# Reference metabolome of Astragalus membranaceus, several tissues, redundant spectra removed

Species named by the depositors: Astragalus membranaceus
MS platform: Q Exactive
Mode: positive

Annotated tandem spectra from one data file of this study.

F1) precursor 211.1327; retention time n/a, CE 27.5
strong (>30%): 81.034 [C5H5O+] 83.050 [C5H7O+] 83.086 [C6H11+] 95.050 [C6H7O+] 193.122 [C12H17O2+ (H2O lost)] 211.133 [C12H19O3+ precursor]
medium (5-30%): 55.055 [C4H7+] 81.071 [C6H9+] 91.055 [C7H7+] 157.101 [C12H13+ (3 H2O lost)]
What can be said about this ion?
Composition C12H19O3+; not identified further.
Ranked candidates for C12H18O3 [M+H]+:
- 2-furan-octanoic acid, O=C(O)CCCCCCCc1ccco1: 47%
- something else: 53%

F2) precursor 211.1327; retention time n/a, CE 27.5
strong (>30%): 55.055 [C4H7+] 81.034 [C5H5O+] 81.071 [C6H9+] 83.050 [C5H7O+] 83.086 [C6H11+] 193.122 [C12H17O2+ (H2O lost)]
medium (5-30%): 67.055 [C5H7+] 91.055 [C7H7+] 95.050 [C6H7O+] 211.133 [C12H19O3+ precursor]
What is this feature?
Composition C12H19O3+; not identified further.
Ranked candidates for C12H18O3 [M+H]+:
- 2-furan-octanoic acid, O=C(O)CCCCCCCc1ccco1: 47%
- something else: 53%

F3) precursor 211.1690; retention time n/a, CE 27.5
strong (>30%): 95.086 [C7H11+] 109.102 [C8H13+] 135.117 [C10H15+ (C3H8O2 lost)]
medium (5-30%): 81.071 [C6H9+] 107.086 [C8H11+] 119.086 133.101 [C10H13+ (C3H10O2 lost)] 137.096 [C9H13O+ (C4H10O lost)] 175.148 [C13H19+ (2 H2O lost)] 193.159 [C13H21O+ (H2O lost)]
What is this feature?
Composition C13H23O2+; not identified further.

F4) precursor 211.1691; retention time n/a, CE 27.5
strong (>30%): 95.086 [C7H11+] 109.102 [C8H13+] 111.081 [C7H11O+] 119.086 123.081 [C8H11O+ (C5H12O lost)] 133.101 [C10H13+ (C3H10O2 lost)] 135.117 [C10H15+ (C3H8O2 lost)] 137.096 [C9H13O+ (C4H10O lost)] 175.148 [C13H19+ (2 H2O lost)] 193.159 [C13H21O+ (H2O lost)]
Annotation?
Composition C13H23O2+; not identified further.

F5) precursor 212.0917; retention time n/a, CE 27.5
strong (>30%): 194.081 [C10H12NO3+ (H2O lost)] 212.091 [C10H14NO4+ precursor]
medium (5-30%): 81.034 [C5H5O+] 109.029 [C6H5O2+] 152.070 [C8H10NO2+ (C2H4O2 lost)] 166.086 [C9H12NO2+ (CH2O2 lost)] 176.071 [C10H10NO2+ (2 H2O lost)]
weak (<5%): 120.082 [C8H10N+ (C2H4O4 lost)] 195.075
Identity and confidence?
Likely formula C10H13NO4 ([M+H]+, ion C10H14NO4+).

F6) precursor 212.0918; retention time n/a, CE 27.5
strong (>30%): 69.071 [C5H9+] 110.024 [C5H4NO2+] 166.086 [C9H12NO2+ (CH2O2 lost)]
medium (5-30%): 81.034 [C5H5O+] 85.029 [C4H5O2+] 98.024 [C4H4NO2+] 109.029 [C6H5O2+] 115.039 [C5H7O3+ (C5H7NO lost)] 124.040 [C6H6NO2+ (C4H8O2 lost)] 212.092 [C10H14NO4+ precursor]
What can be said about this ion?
Likely formula C10H13NO4 ([M+H]+, ion C10H14NO4+). Class: Carboxylic acids and derivatives.
Ranked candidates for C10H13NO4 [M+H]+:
- 2-(2,5-dioxopyrrol-1-yl)-4-methylpentanoic acid, CC(C)CC(C(=O)O)N1C(=O)C=CC1=O: 17%
- 2-(2,5-dioxopyrrol-1-yl)-3-methylpentanoic acid, CCC(C)C(C(=O)O)N1C(=O)C=CC1=O: 8%
- something else: 75%

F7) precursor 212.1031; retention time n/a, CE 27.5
strong (>30%): 109.029 [C6H5O2+] 195.076 [C9H11N2O3+ (NH3 lost)] 212.104 [C9H14N3O3+ precursor]
medium (5-30%): 81.034 [C5H5O+] 138.055 [C7H8NO2+ (C2H6N2O lost)] 168.065 [C8H10NO3+ (CH4N2 lost)] 170.081 [C8H12NO3+ (CH2N2 lost)] 194.081 196.072 [C8H10N3O3+ (CH4 lost)] 197.080
Best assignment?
Composition C9H14N3O3+; not identified further.
Ranked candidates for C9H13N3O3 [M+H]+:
- COc1cc(NC(=N)N)cc(OC)c1O (in silico): 7%
- 2-(3-hydroxy-4,5-dimethoxyphenyl)guanidine, COc1cc(N=C(N)N)cc(O)c1OC: 4%
- something else: 89%

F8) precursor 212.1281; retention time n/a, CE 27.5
strong (>30%): 121.101 [C9H13+ (C2H5NO3 lost)] 139.112 [C9H15O+ (C2H3NO2 lost)] 167.107 [C10H15O2+ (CH3NO lost)]
medium (5-30%): 93.070 [C7H9+] 97.064 [C6H9O+] 98.072 111.044 [C6H7O2+] 149.096 [C10H13O+ (CH5NO2 lost)] 166.134 195.102 [C11H15O3+ (NH3 lost)]
Identity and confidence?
Composition C11H18NO3+; not identified further.

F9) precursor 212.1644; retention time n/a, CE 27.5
strong (>30%): 69.071 [C5H9+] 81.071 [C6H9+] 83.086 [C6H11+] 149.133 [C11H17+ (CH5NO2 lost)] 166.159 [C11H20N+ (CH2O2 lost)] 212.165 [C12H22NO2+ precursor]
medium (5-30%): 67.055 [C5H7+] 93.070 [C7H9+] 100.076 107.086 [C8H11+]
What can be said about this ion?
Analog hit: Dodecanedioic acid | O=C(O)CCCCCCCCCCC(=O)O | [M+H-H2O]+ | delta -0.9840 | +HN -O. Ion formula C12H22NO2+. Most simply O replaced by NH (such as acid to amide), position undetermined. The formula is firmer than the structure.

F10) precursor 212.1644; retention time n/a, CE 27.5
strong (>30%): 69.071 [C5H9+] 81.071 [C6H9+] 83.086 [C6H11+] 93.071 [C7H9+] 149.133 [C11H17+ (CH5NO2 lost)] 166.159 [C11H20N+ (CH2O2 lost)] 212.165 [C12H22NO2+ precursor]
medium (5-30%): 67.055 [C5H7+] 97.066 [C6H9O+] 107.086 [C8H11+]
Annotation?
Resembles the [M+H-H2O]+ spectrum of Dodecanedioic acid (O=C(O)CCCCCCCCCCC(=O)O, m/z 213.1485); the precursor differs by +HN -O. Ion formula C12H22NO2+. Most simply O replaced by NH (such as acid to amide), position undetermined. Treat the relationship as a lead only.

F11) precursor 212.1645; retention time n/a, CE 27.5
strong (>30%): 60.057 97.065 [C6H9O+] 195.138 [C12H19O2+ (NH3 lost)] 212.163 [C12H22NO2+ precursor]
medium (5-30%): 67.055 [C5H7+] 71.050 [C4H7O+] 83.086 [C6H11+] 93.070 [C7H9+] 107.086 [C8H11+] 109.102 [C8H13+]
What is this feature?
Composition C12H22NO2+; not identified further.

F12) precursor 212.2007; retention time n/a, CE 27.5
strong (>30%): 55.055 [C4H7+] 69.071 [C5H9+] 83.086 [C6H11+] 95.086 [C7H11+] 97.102 [C7H13+] 121.101 177.164 [C13H21+ (H2O + NH3 lost)] 195.174 [C13H23O+ (NH3 lost)] 212.201 [C13H26NO+ precursor]
medium (5-30%): 100.076 [C5H10NO+]
Which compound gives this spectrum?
Composition C13H26NO+; not identified further.

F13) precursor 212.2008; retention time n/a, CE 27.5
strong (>30%): 55.055 [C4H7+] 69.071 [C5H9+] 83.086 [C6H11+] 95.086 [C7H11+] 97.102 [C7H13+] 100.076 [C5H10NO+] 121.102 177.164 [C13H21+ (H2O + NH3 lost)] 195.174 [C13H23O+ (NH3 lost)] 212.201 [C13H26NO+ precursor]
Identity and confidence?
Composition C13H26NO+; not identified further.

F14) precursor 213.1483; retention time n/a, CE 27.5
strong (>30%): 71.050 [C4H7O+] 83.086 [C6H11+] 97.065 [C6H9O+] 97.102 [C7H13+] 125.096 [C8H13O+ (C4H8O2 lost)] 195.138 [C12H19O2+ (H2O lost)] 213.148 [C12H21O3+ precursor]
medium (5-30%): 55.055 [C4H7+] 67.055 [C5H7+] 81.071 [C6H9+]
What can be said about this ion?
Composition C12H21O3+; not identified further.

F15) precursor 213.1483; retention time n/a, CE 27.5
strong (>30%): 67.055 [C5H7+] 81.071 [C6H9+] 93.070 [C7H9+] 107.086 [C8H11+] 149.133 [C11H17+ (CH2O2 + H2O lost)]
medium (5-30%): 69.071 [C5H9+] 79.055 [C6H7+] 83.086 [C6H11+] 95.086 [C7H11+] 135.117 [C10H15+ (C2H6O3 lost)]
Annotation?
Composition C12H21O3+; not identified further.
Ranked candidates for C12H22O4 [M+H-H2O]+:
- Dodecanedioic acid, O=C(O)CCCCCCCCCCC(=O)O: 13%
- something else: 87%

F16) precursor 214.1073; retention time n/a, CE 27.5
strong (>30%): 122.060 [C7H8NO+ (C3H8O3 lost)] 140.071 [C7H10NO2+ (C3H6O2 lost)] 214.107 [C10H16NO4+ precursor]
medium (5-30%): 94.065 [C6H8N+] 110.060 [C6H8NO+] 136.076 [C8H10NO+ (C2H6O3 lost)] 154.086 [C8H12NO2+ (C2H4O2 lost)] 164.071 [C9H10NO2+ (CH6O2 lost)] 182.081 [C9H12NO3+ (CH4O lost)] 196.097 [C10H14NO3+ (H2O lost)]
Which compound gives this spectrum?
Likely formula C10H15NO4 ([M+H]+, ion C10H16NO4+).

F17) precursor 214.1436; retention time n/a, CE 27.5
strong (>30%): 133.101 [C10H13+ (CH7NO3 lost)] 151.112 [C10H15O+ (CH5NO2 lost)]
medium (5-30%): 91.055 [C7H7+] 107.086 [C8H11+] 109.102 [C8H13+] 161.096 [C11H13O+ (2 H2O + NH3 lost)] 179.107 [C11H15O2+ (H2O + NH3 lost)] 196.133 [C11H18NO2+ (H2O lost)] 197.117 [C11H17O3+ (NH3 lost)] 214.143 [C11H20NO3+ precursor]
Annotation?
Composition C11H20NO3+; not identified further.

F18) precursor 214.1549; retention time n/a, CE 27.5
strong (>30%): 154.123 [C9H16NO+ (CH4N2O lost)] 172.133 [C9H18NO2+ (CH2N2 lost)] 214.155 [C10H20N3O2+ precursor]
medium (5-30%): 56.050 [C3H6N+] 67.055 [C5H7+] 69.071 [C5H9+] 95.086 [C7H11+] 109.102 [C8H13+] 137.096 [C9H13O+ (CH7N3O lost)] 196.146 [C10H18N3O+ (H2O lost)]
Identity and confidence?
Composition C10H20N3O2+; not identified further.

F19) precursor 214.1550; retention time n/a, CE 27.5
strong (>30%): 69.071 [C5H9+] 146.093 [C5H12N3O2+ (C5H8 lost)] 214.155 [C10H20N3O2+ precursor]
medium (5-30%): 60.056 86.061 [C4H8NO+] 87.045 [C4H7O2+] 104.071 [C4H10NO2+] 128.082 [C5H10N3O+ (C5H10O lost)]
Annotation?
Likely formula C10H19N3O2 ([M+H]+, ion C10H20N3O2+).
Ranked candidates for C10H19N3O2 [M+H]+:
- CC(C)=CCNC(N)=NCCCC(=O)O: 21%
- N-(3-carboxypropyl)-N-(3-methyl-2-butenyl) guanidine, CC(C)=CCN(CCCC(=O)O)C(=N)N: 10%
- CC(C)=CCOC(=O)CCCN=C(N)N (in silico): 6%
- something else: 63%

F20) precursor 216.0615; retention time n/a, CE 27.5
strong (>30%): 128.034 [C5H6NO3+ (C2H4N2O2 lost)] 144.040 [C4H6N3O3+ (C3H4O2 lost)]
medium (5-30%): 84.045 [C4H6NO+] 101.035 [C3H5N2O2+] 126.030 [C4H4N3O2+ (C3H6O3 lost)] 127.014 [C4H3N2O3+ (C3H7NO2 lost)] 128.045 [C4H6N3O2+ (C3H4O3 lost)] 129.030 [C4H5N2O3+ (C3H5NO2 lost)] 146.045 216.061 [C7H10N3O5+ precursor]
Identity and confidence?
Likely formula C7H9N3O5 ([M+H]+, ion C7H10N3O5+).

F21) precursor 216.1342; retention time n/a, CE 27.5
strong (>30%): 86.097 [C5H12N+] 157.097 [C7H13N2O2+ (C2H5NO lost)] 174.124 [C7H16N3O2+ (C2H2O lost)] 216.135 [C9H18N3O3+ precursor]
medium (5-30%): 60.045 [C2H6NO+] 69.071 [C5H9+] 128.118 [C6H14N3+ (C3H4O3 lost)] 129.102 [C6H13N2O+ (C3H5NO2 lost)] 135.081 153.091
Identity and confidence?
Likely formula C9H17N3O3 ([M+H]+, ion C9H18N3O3+).

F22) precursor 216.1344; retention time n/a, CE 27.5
strong (>30%): 124.087 [C6H10N3+ (C3H8O3 lost)] 152.082 [C7H10N3O+ (C2H8O2 lost)] 184.108 [C8H14N3O2+ (CH4O lost)]
medium (5-30%): 60.045 [C2H6NO+] 97.065 [C6H9O+] 110.061 [C6H8NO+] 139.018 142.086 [C7H12NO2+ (C2H6N2O lost)] 157.086 [C8H13O3+ (CH5N3 lost)] 216.135 [C9H18N3O3+ precursor]
What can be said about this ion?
Likely formula C9H17N3O3 ([M+H]+, ion C9H18N3O3+).

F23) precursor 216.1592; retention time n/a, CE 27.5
strong (>30%): 135.117 [C10H15+ (CH7NO3 lost)] 198.149 [C11H20NO2+ (H2O lost)]
medium (5-30%): 69.071 [C5H9+] 81.071 [C6H9+] 93.070 [C7H9+] 97.065 [C6H9O+] 107.086 [C8H11+] 152.143 [C10H18N+ (CH2O2 + H2O lost)] 153.128 [C10H17O+ (CH5NO2 lost)] 170.154 [C10H20NO+ (CH2O2 lost)]
What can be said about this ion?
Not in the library, but it fragments like a known compound (CCCC(C)CC(CN)CC(=O)O) offset by +27.9949 = +CO. That gives C11H21NO3 ([M+H]+). Treat the relationship as a lead only.

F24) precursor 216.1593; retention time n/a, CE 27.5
strong (>30%): 135.117 [C10H15+ (CH7NO3 lost)] 198.149 [C11H20NO2+ (H2O lost)]
medium (5-30%): 69.071 [C5H9+] 93.071 [C7H9+] 97.065 [C6H9O+] 107.086 [C8H11+] 151.941 152.143 [C10H18N+ (CH2O2 + H2O lost)] 153.127 [C10H17O+ (CH5NO2 lost)] 170.154 [C10H20NO+ (CH2O2 lost)]
What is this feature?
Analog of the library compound (CCCC(C)CC(CN)CC(=O)O); mass difference +27.9949, +CO. Formula C11H21NO3, [M+H]+. The formula is firmer than the structure.

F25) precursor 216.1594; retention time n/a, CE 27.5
strong (>30%): 86.061 [C4H8NO+] 87.045 [C4H7O2+] 198.149 [C11H20NO2+ (H2O lost)] 216.157
medium (5-30%): 69.071 [C5H9+] 70.066 [C4H8N+] 95.086 [C7H11+] 98.061 [C5H8NO+] 130.098 130.123 [C7H16NO+ (C4H6O2 lost)]
What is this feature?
Likely formula C11H21NO3 ([M+H]+, ion C11H22NO3+).

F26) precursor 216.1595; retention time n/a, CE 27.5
strong (>30%): 135.117 [C10H15+ (CH7NO3 lost)] 152.144 [C10H18N+ (CH2O2 + H2O lost)] 198.149 [C11H20NO2+ (H2O lost)] 198.185
medium (5-30%): 69.071 [C5H9+] 83.086 [C6H11+] 93.070 [C7H9+] 97.065 [C6H9O+] 107.086 [C8H11+] 153.127 [C10H17O+ (CH5NO2 lost)]
What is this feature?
Likely formula C11H21NO3 ([M+H]+, ion C11H22NO3+).
Ranked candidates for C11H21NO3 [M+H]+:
- 11-amino-11-oxoundecanoic acid, NC(=O)CCCCCCCCCC(=O)O (in silico): 19%
- 11-amino-2-oxoundecanoic acid, NCCCCCCCCCC(=O)C(=O)O: 3%
- something else: 78%

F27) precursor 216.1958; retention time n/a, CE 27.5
strong (>30%): 55.055 [C4H7+] 69.071 [C5H9+] 81.071 [C6H9+] 83.086 [C6H11+] 95.086 [C7H11+] 97.102 [C7H13+] 107.086 [C8H11+] 121.101 [C9H13+ (C3H13NO2 lost)] 163.148 [C12H19+ (2 H2O + NH3 lost)] 181.159 [C12H21O+ (H2O + NH3 lost)]
What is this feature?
Composition C12H26NO2+; not identified further.

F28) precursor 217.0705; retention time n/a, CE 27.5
strong (>30%): 69.034 [C4H5O+] 85.029 [C4H5O2+] 97.029 [C5H5O2+]
medium (5-30%): 115.039 [C5H7O3+] 157.049 [C7H9O4+ (C2H4O2 lost)]
weak (<5%): 127.039
Best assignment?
Composition C9H13O6+; not identified further.

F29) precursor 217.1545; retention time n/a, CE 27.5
strong (>30%): 69.071 [C5H9+] 83.086 [C6H11+]
medium (5-30%): 55.055 [C4H7+] 57.071 [C4H9+] 95.086 [C7H11+] 107.086 [C8H11+] 109.102 [C8H13+] 135.117 200.128 [C10H18NO3+ (NH3 lost)] 217.157 [C10H21N2O3+ precursor]
What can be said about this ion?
Composition C10H21N2O3+; not identified further.

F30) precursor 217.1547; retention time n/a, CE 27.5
strong (>30%): 56.050 [C3H6N+] 74.061 [C3H8NO+] 102.055 [C4H8NO2+] 200.128 [C10H18NO3+ (NH3 lost)]
medium (5-30%): 74.024 [C2H4NO2+] 81.071 [C6H9+] 98.097 [C6H12N+] 116.107 [C6H14NO+] 120.066 [C4H10NO3+ (C6H11N lost)] 217.154 [C10H21N2O3+ precursor]
Which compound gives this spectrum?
Likely formula C10H20N2O3 ([M+H]+, ion C10H21N2O3+).

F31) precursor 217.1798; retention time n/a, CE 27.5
strong (>30%): 69.071 [C5H9+] 89.060 111.117 [C8H15+]
medium (5-30%): 55.055 [C4H7+] 57.071 [C4H9+] 71.050 [C4H7O+] 71.086 [C5H11+] 73.066 [C4H9O+] 85.102 [C6H13+] 129.128 [C8H17O+ (C4H8O2 lost)]
Best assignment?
Likely formula C12H24O3 ([M+H]+, ion C12H25O3+).
Ranked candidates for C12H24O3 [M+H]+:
- CC(C)C(=O)OCC(C)(C)C(O)C(C)C: 28%
- (1-hydroxy-2,2,4-trimethylpentan-3-yl) 2-methylpropanoate, CC(C)C(=O)OC(C(C)C)C(C)(C)CO: 7%
- 3-hydroxy-2,4,4-trimethylpentyl 2-methylpropanoate, CC(C)C(=O)OCC(C)C(O)C(C)(C)C: 3%
- CC(C)C(=O)OC(C(C)CO)C(C)(C)C: 3%
- something else: 59%

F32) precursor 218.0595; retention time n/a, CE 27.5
strong (>30%): 101.017 [C3H5N2S+] 218.060 [C7H12N3O3S+ precursor]
medium (5-30%): 57.071 [C4H9+] 88.040 [C3H6NO2+] 134.045 146.038 [C4H8N3OS+ (C3H4O2 lost)] 158.038 [C5H8N3OS+ (C2H4O2 lost)] 200.049 [C7H10N3O2S+ (H2O lost)]
weak (<5%): 85.066 116.035 [C4H6NO3+]
What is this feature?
Ion formula probably C7H12N3O3S+.

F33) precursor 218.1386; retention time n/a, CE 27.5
strong (>30%): 67.055 [C5H7+] 109.102 [C8H13+] 155.107 [C9H15O2+ (CH5NO2 lost)] 172.133 [C9H18NO2+ (CH2O2 lost)] 173.117 [C9H17O3+ (CH3NO lost)]
medium (5-30%): 86.097 104.035 119.086 [C9H11+ (CH9NO4 lost)] 137.096 [C9H13O+ (CH7NO3 lost)] 172.097 [C8H14NO3+ (C2H6O lost)]
Identity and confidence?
Composition C10H20NO4+; not identified further.

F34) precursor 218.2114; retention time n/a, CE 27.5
strong (>30%): 156.175 [C10H22N+ (C2H6O2 lost)] 218.212 [C12H28NO2+ precursor]
weak (<5%): 57.071 58.066 71.086
Annotation?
Likely formula C12H27NO2 ([M+H]+, ion C12H28NO2+).

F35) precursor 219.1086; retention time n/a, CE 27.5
strong (>30%): 76.051 98.061 [C5H8NO+] 144.066 [C6H10NO3+ (CH5N3O lost)]
medium (5-30%): 60.045 [C2H6NO+] 72.081 [C4H10N+] 74.061 [C3H8NO+] 86.097 [C5H12N+] 132.102 [C6H14NO2+ (CHN3O2 lost)] 173.128 219.109 [C7H15N4O4+ precursor]
What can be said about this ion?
Likely formula C7H14N4O4 ([M+H]+, ion C7H15N4O4+).
Ranked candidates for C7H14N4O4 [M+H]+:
- 2-acetamido-4-(diaminomethylideneamino)oxybutanoic acid, CC(=O)NC(CCON=C(N)N)C(=O)O: 43%
- something else: 57%

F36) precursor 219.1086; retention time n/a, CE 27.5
strong (>30%): 76.051 98.061 [C5H8NO+] 144.066 [C6H10NO3+ (CH5N3O lost)]
medium (5-30%): 60.057 102.055 [C4H8NO2+] 219.109 [C7H15N4O4+ precursor]
weak (<5%): 56.050 72.045 [C3H6NO+] 160.072 [C5H10N3O3+ (C2H5NO lost)] 177.098 [C5H13N4O3+ (C2H2O lost)]
Best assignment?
Likely formula C7H14N4O4 ([M+H]+, ion C7H15N4O4+).
Ranked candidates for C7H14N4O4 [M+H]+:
- 2-acetamido-4-(diaminomethylideneamino)oxybutanoic acid, CC(=O)NC(CCON=C(N)N)C(=O)O: 43%
- something else: 57%

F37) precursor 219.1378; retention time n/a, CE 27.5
strong (>30%): 131.086 [C10H11+ (C4H8O2 lost)] 135.081 [C9H11O+ (C5H8O lost)] 159.081 [C11H11O+ (C3H8O lost)] 159.117 [C12H15+ (C2H4O2 lost)] 174.068 189.091 [C12H13O2+ (C2H6 lost)] 201.055 201.127 [C14H17O+ (H2O lost)] 219.138 [C14H19O2+ precursor]
medium (5-30%): 117.070 [C9H9+]
Identity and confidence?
The ion is best explained as C14H19O2+.

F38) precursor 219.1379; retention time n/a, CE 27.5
strong (>30%): 131.086 [C10H11+ (C4H8O2 lost)] 159.080 [C11H11O+ (C3H8O lost)] 159.117 [C12H15+ (C2H4O2 lost)] 174.068 189.091 [C12H13O2+ (C2H6 lost)] 201.091 201.127 [C14H17O+ (H2O lost)] 219.137 [C14H19O2+ precursor]
medium (5-30%): 135.081 [C9H11O+ (C5H8O lost)] 141.070 [C11H9+ (C3H10O2 lost)]
Identity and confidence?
Composition C14H19O2+; not identified further.
